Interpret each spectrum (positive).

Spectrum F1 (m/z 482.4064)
strong (>30%): 89.0606 133.0866 283.1755 [C12H27O7+ (C13H29N lost)]
medium (5-30%): 177.1126 378.8619 378.9024
weak (<5%): 292.2266 425.3377 465.3755
ID: Likely formula C25H52O7 ([M+NH4]+, ion C25H56NO7+). Likely class: Organooxygen compounds. (p = 0.92). It comes off at 397 s.
Possible structures for C25H52O7 [M+NH4]+ (probability): CCCCCCCCCCCCCOCCOCCOCCOCCOCCOCCO 0.28; CCCCCCCCCCCC(C)OCCOCCOCCOCCOCCOCCO (in silico) 0.06; none of these 0.66

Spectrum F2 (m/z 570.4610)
strong (>30%): 89.0606 [C4H9O2+] 133.0865 [C6H13O3+] 371.2279 [C16H35O9+ (C13H29N lost)]
medium (5-30%): 177.1123 [C8H17O4+] 378.8977 378.9453 570.4576 [C29H64NO9+ (precursor)]
weak (<5%): 65.9660 145.9781 187.9780
ID: Likely formula C29H60O9 ([M+NH4]+, ion C29H64NO9+). (p = 0.93). It comes off at 400 s.
Possible structures for C29H60O9 [M+NH4]+ (probability): CCCCCCCCCCCC(C)OCCOCCOCCOCCOCCOCCOCCOCCO 0.26; CCCCCCCCCCCCCOCCOCCOCCOCCOCCOCCOCCOCCO 0.14; CCCCCCCCCCC(CC)OCCOCCOCCOCCOCCOCCOCCOCCO (in silico) 0.04; CCCCCCC(CCCCCC)OCCOCCOCCOCCOCCOCCOCCOCCO (in silico) 0.03; none of these 0.53

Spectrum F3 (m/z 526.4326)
strong (>30%): 89.0605 133.0862 327.2019 [C14H31O8+ (C13H29N lost)]
medium (5-30%): 177.1120 378.8859 378.9282 526.4302 [C27H60NO8+ (precursor)]
weak (<5%): 52.8984 60.0700 205.2269 206.8036
ID: Likely formula C27H56O8 ([M+NH4]+, ion C27H60NO8+). Likely class: Organooxygen compounds. (p = 0.96). It comes off at 401 s.
Possible structures for C27H56O8 [M+NH4]+ (probability): CCCCCCCCCCCCCOCCOCCOCCOCCOCCOCCOCCO 0.19; CCCCCCCCCCCC(C)OCCOCCOCCOCCOCCOCCOCCO (in silico) 0.10; none of these 0.71

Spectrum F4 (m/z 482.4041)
strong (>30%): 89.0607 133.0866 283.1761 [C12H27O7+ (C13H29N lost)]
medium (5-30%): 177.1129 465.3823 [C25H53O7+ (NH3 lost)] 482.4099 [C25H56NO7+ (precursor)]
weak (<5%): 51.9014 63.9115 101.9068 140.0772 273.8815 377.0471 470.7706
ID: Likely formula C25H52O7 ([M+NH4]+, ion C25H56NO7+). (p = 0.92). It comes off at 403 s.
Possible structures for C25H52O7 [M+NH4]+ (probability): CCCCCCCCCCCCCOCCOCCOCCOCCOCCOCCO 0.28; CCCCCCCCCCCC(C)OCCOCCOCCOCCOCCOCCO (in silico) 0.06; none of these 0.66

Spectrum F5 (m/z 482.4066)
strong (>30%): 89.0608 133.0867 283.1763 [C12H27O7+ (C13H29N lost)]
medium (5-30%): 177.1131 465.3802 [C25H53O7+ (NH3 lost)] 482.4134
weak (<5%): 64.0014 69.0002 72.9599 93.9524 131.0717
ID: Likely formula C25H52O7 ([M+NH4]+, ion C25H56NO7+). (p = 0.92). It comes off at 407 s.
Possible structures for C25H52O7 [M+NH4]+ (probability): CCCCCCCCCCCCCOCCOCCOCCOCCOCCOCCO 0.28; CCCCCCCCCCCC(C)OCCOCCOCCOCCOCCOCCO (in silico) 0.06; none of these 0.66

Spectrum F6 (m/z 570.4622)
strong (>30%): 89.0608 [C4H9O2+] 133.0868 [C6H13O3+] 371.2295 [C16H35O9+ (C13H29N lost)]
medium (5-30%): 177.1133 [C8H17O4+] 378.8727 378.9172 570.4623 [C29H64NO9+ (precursor)]
weak (<5%): 69.0080 87.0454 88.0110 188.8365 333.1869 340.0323 365.6601 539.5437 566.1470
ID: Likely formula C29H60O9 ([M+NH4]+, ion C29H64NO9+). Likely class: Organooxygen compounds. (p = 0.93). It comes off at 407 s.
Possible structures for C29H60O9 [M+NH4]+ (probability): CCCCCCCCCCCC(C)OCCOCCOCCOCCOCCOCCOCCOCCO 0.26; CCCCCCCCCCCCCOCCOCCOCCOCCOCCOCCOCCOCCO 0.14; CCCCCCCCCCC(CC)OCCOCCOCCOCCOCCOCCOCCOCCO (in silico) 0.04; CCCCCCC(CCCCCC)OCCOCCOCCOCCOCCOCCOCCOCCO (in silico) 0.03; none of these 0.53

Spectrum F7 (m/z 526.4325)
strong (>30%): 89.0605 133.0861 327.2018 [C14H31O8+ (C13H29N lost)]
medium (5-30%): 177.1127 378.9047 526.4326 [C27H60NO8+ (precursor)]
weak (<5%): 50.0732 57.0707 160.0981 207.9546 249.8457 378.9487
ID: Likely formula C27H56O8 ([M+NH4]+, ion C27H60NO8+). (p = 0.97). It comes off at 408 s.
Possible structures for C27H56O8 [M+NH4]+ (probability): CCCCCCCCCCCCCOCCOCCOCCOCCOCCOCCOCCO 0.19; CCCCCCCCCCCC(C)OCCOCCOCCOCCOCCOCCOCCO (in silico) 0.10; none of these 0.71

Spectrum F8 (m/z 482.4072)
strong (>30%): 89.0608 133.0868 283.1766 [C12H27O7+ (C13H29N lost)]
medium (5-30%): 91.9790 177.1133 465.3840
weak (<5%): 51.9065 60.9455 62.0237 74.9118 107.0720 110.8720 374.9689 386.8940
ID: Likely formula C25H52O7 ([M+NH4]+, ion C25H56NO7+). (p = 0.98). It comes off at 409 s.
Possible structures for C25H52O7 [M+NH4]+ (probability): CCCCCCCCCCCCCOCCOCCOCCOCCOCCOCCO 0.50; none of these 0.50

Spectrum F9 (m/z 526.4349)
strong (>30%): 89.0608 133.0869 327.2028 [C14H31O8+ (C13H29N lost)]
medium (5-30%): 177.1132 485.3258 509.4101 526.4361 [C27H60NO8+ (precursor)]
weak (<5%): 61.0004
ID: Likely formula C27H56O8 ([M+NH4]+, ion C27H60NO8+). Likely class: Organooxygen compounds. (p = 0.97). It comes off at 411 s.
Possible structures for C27H56O8 [M+NH4]+ (probability): CCCCCCCCCCCCCOCCOCCOCCOCCOCCOCCOCCO 0.19; CCCCCCCCCCCC(C)OCCOCCOCCOCCOCCOCCOCCO (in silico) 0.10; none of these 0.71

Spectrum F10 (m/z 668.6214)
strong (>30%): 283.2635 [C18H35O2+] 311.2948 [C20H39O2+] 668.6200 [C41H82NO5+ (precursor)]
medium (5-30%): 57.0709 [C4H9+] 71.0864 [C5H11+] 85.1019 [C6H13+]
weak (<5%): 67.0551 69.0709 [C5H9+] 73.0295 83.0864 [C6H11+] 91.9807 95.0863 [C7H11+] 169.1576 234.1695 283.2933 452.3806 509.9818 572.2027
ID: Best ion formula, uncertain: C41H82NO5+. It comes off at 414 s.

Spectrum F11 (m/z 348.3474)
strong (>30%): 57.0709 [C4H9+] 71.0864 [C5H11+] 89.0604 107.0707 [C4H11O3+] 163.1329 [C8H19O3+ (C12H27N lost)] 331.3210 [C20H43O3+ (NH3 lost)]
medium (5-30%): 55.0551 [C4H7+] 85.1018 [C6H13+] 101.0965 [C6H13O+] 145.1225 [C8H17O2+] 275.2577 [C16H35O3+ (C4H11N lost)]
weak (<5%): 70.9075 73.0655 [C4H9O+] 83.0862 [C6H11+] 203.8424 280.7120
ID: Likely formula C20H42O3 ([M+NH4]+, ion C20H46NO3+). (p = 0.98). It comes off at 416 s.
Possible structures for C20H42O3 [M+NH4]+ (probability): 1-[2-(2-butoxyethoxy)ethoxy]dodecane, CCCCCCCCCCCCOCCOCCOCCCC 0.44; none of these 0.56

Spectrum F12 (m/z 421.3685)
strong (>30%): 421.3692 [C27H49O3+ (precursor)]
medium (5-30%): 57.0710 [C4H9+] 69.0707 [C5H9+] 71.0865 [C5H11+] 83.0499 [C5H7O+] 83.0864 [C6H11+] 95.0868 137.0601 [C8H9O2+] 155.0705 [C8H11O3+] 161.0956 [C11H13O+] 189.1285 [C13H17O+] 375.3636 [C26H47O+ (CH2O2 lost)] 403.3577 [C27H47O2+ (H2O lost)]
weak (<5%): 63.9396 85.1019 [C6H13+] 89.0602 121.1018 [C9H13+] 139.0750 [C8H11O2+] 160.9085 161.1323 [C12H17+] 385.3503
ID: Best ion formula, uncertain: C27H49O3+. (p = 0.59). It comes off at 418 s.

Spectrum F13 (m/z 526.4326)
strong (>30%): 89.0606 133.0864 327.2019 [C14H31O8+ (C13H29N lost)]
medium (5-30%): 177.1127 378.8765 378.9193 526.4327 [C27H60NO8+ (precursor)]
weak (<5%): 57.0706 67.9199 109.1021 [C8H13+] 120.1464 120.9840 379.0392 389.1877 447.2406
ID: Likely formula C27H56O8 ([M+NH4]+, ion C27H60NO8+). (p = 0.96). It comes off at 418 s.
Possible structures for C27H56O8 [M+NH4]+ (probability): CCCCCCCCCCCCCOCCOCCOCCOCCOCCOCCOCCO 0.19; CCCCCCCCCCCC(C)OCCOCCOCCOCCOCCOCCOCCO (in silico) 0.10; none of these 0.71

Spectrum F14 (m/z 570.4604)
strong (>30%): 89.0606 [C4H9O2+] 133.0863 [C6H13O3+] 371.2277 [C16H35O9+ (C13H29N lost)]
medium (5-30%): 87.0452 [C4H7O2+] 177.1129 [C8H17O4+] 570.4612 [C29H64NO9+ (precursor)]
weak (<5%): 65.0627 85.1027 194.8947 226.0565 263.2541 278.1861 348.9985 400.8086
ID: Likely formula C29H60O9 ([M+NH4]+, ion C29H64NO9+). Likely class: Organooxygen compounds. (p = 0.94). It comes off at 418 s.
Possible structures for C29H60O9 [M+NH4]+ (probability): CCCCCCCCCCCC(C)OCCOCCOCCOCCOCCOCCOCCOCCO 0.26; CCCCCCCCCCCCCOCCOCCOCCOCCOCCOCCOCCOCCO 0.14; CCCCCCCCCCC(CC)OCCOCCOCCOCCOCCOCCOCCOCCO (in silico) 0.04; CCCCCCC(CCCCCC)OCCOCCOCCOCCOCCOCCOCCOCCO (in silico) 0.03; none of these 0.53

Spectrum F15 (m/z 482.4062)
strong (>30%): 89.0605 133.0864 283.1754 [C12H27O7+ (C13H29N lost)]
medium (5-30%): 177.1124 465.3784 [C25H53O7+ (NH3 lost)]
weak (<5%): 53.9731 117.8616 198.0512 232.7370 304.2082 379.2234 433.1694 459.8614
ID: Likely formula C25H52O7 ([M+NH4]+, ion C25H56NO7+). (p = 0.92). It comes off at 420 s.
Possible structures for C25H52O7 [M+NH4]+ (probability): CCCCCCCCCCCCCOCCOCCOCCOCCOCCOCCO 0.28; CCCCCCCCCCCC(C)OCCOCCOCCOCCOCCOCCO (in silico) 0.06; none of these 0.66

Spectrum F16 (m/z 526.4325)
strong (>30%): 89.0606 133.0864 327.2023 [C14H31O8+ (C13H29N lost)]
medium (5-30%): 177.1131 378.8520 378.8937 378.9358 526.4355 [C27H60NO8+ (precursor)]
weak (<5%): 90.0391 109.1012 227.2010 356.4175 372.9518
ID: Likely formula C27H56O8 ([M+NH4]+, ion C27H60NO8+). (p = 0.96). It comes off at 422 s.
Possible structures for C27H56O8 [M+NH4]+ (probability): CCCCCCCCCCCCCOCCOCCOCCOCCOCCOCCOCCO 0.19; CCCCCCCCCCCC(C)OCCOCCOCCOCCOCCOCCOCCO (in silico) 0.10; none of these 0.71

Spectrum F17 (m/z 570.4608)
strong (>30%): 89.0606 [C4H9O2+] 133.0865 [C6H13O3+] 371.2280 [C16H35O9+ (C13H29N lost)]
medium (5-30%): 177.1133 [C8H17O4+] 378.8810 378.9231 570.4627 [C29H64NO9+ (precursor)]
weak (<5%): 70.9352 99.0862 199.2567 470.3808
ID: Likely formula C29H60O9 ([M+NH4]+, ion C29H64NO9+). (p = 0.94). It comes off at 424 s.
Possible structures for C29H60O9 [M+NH4]+ (probability): CCCCCCCCCCCC(C)OCCOCCOCCOCCOCCOCCOCCOCCO 0.26; CCCCCCCCCCCCCOCCOCCOCCOCCOCCOCCOCCOCCO 0.14; CCCCCCCCCCC(CC)OCCOCCOCCOCCOCCOCCOCCOCCO (in silico) 0.04; CCCCCCC(CCCCCC)OCCOCCOCCOCCOCCOCCOCCOCCO (in silico) 0.03; none of these 0.53

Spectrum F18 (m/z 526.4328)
strong (>30%): 89.0606 133.0867 327.2024 [C14H31O8+ (C13H29N lost)]
medium (5-30%): 378.8686 378.9119 526.4299 [C27H60NO8+ (precursor)]
weak (<5%): 69.9394 87.0449 177.1129 197.0767 380.9108 447.3464
ID: Likely formula C27H56O8 ([M+NH4]+, ion C27H60NO8+). Likely class: Organooxygen compounds. (p = 0.97). It comes off at 425 s.
Possible structures for C27H56O8 [M+NH4]+ (probability): CCCCCCCCCCCCCOCCOCCOCCOCCOCCOCCOCCO 0.19; CCCCCCCCCCCC(C)OCCOCCOCCOCCOCCOCCOCCO (in silico) 0.10; none of these 0.71

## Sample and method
Organism: Garcinia hanburyi
Instrument: Q Exactive
Sample metadata: method: Q Exactive, reverse phase C18, ESI positive; material: leaves; extract: ethyl acetate (100%)
Project: sdiv ecometabolomics toydataset
Keywords: ecometabolomics
Accession: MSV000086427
